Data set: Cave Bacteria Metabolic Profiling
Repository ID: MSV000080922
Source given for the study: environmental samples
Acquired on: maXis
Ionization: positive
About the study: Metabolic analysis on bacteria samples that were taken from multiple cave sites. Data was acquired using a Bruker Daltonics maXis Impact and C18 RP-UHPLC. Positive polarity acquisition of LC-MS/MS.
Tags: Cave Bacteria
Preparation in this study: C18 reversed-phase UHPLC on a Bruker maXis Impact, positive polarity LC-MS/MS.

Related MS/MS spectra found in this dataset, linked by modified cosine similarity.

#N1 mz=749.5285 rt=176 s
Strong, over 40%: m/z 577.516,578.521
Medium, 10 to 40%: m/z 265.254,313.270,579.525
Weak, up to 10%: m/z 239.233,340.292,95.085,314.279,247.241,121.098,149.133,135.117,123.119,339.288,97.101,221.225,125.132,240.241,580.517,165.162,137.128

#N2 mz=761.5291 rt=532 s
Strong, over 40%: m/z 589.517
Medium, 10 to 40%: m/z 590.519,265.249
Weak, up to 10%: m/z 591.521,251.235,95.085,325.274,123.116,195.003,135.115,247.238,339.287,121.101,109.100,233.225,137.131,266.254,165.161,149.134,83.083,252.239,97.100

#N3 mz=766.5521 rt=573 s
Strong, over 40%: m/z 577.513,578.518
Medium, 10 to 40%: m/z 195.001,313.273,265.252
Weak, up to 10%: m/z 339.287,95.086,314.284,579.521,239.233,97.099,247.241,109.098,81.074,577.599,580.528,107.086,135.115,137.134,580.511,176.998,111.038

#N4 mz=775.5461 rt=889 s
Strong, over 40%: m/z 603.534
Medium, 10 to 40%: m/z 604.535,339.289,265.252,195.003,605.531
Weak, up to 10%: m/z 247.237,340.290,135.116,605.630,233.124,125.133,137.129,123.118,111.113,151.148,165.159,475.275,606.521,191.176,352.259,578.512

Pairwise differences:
N2 = N1 +C (12.001)
N3 = N1 +H3N (17.024)
N4 = N2 +CH2 (14.017)

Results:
N1: Likely formula C40H77O10P ([M+H]+, ion C40H78O10P+). Likely class: Glycerophospholipids. Estimated probability 0.95.
N2: Likely formula C41H77O10P ([M+H]+, ion C41H78O10P+). Likely class: Glycerophospholipids. Estimated probability 0.97.
N3: Assigned ions: 578.518 C36H68NO4+, 313.273 C19H37O3+, 265.252 C18H33O+. Composition C40H81NO10P+; not identified further. Likely class: Glycerophospholipids. Estimated probability 0.99.
N4: Formula only (level 4): C42H79O10P, [M+H]+.
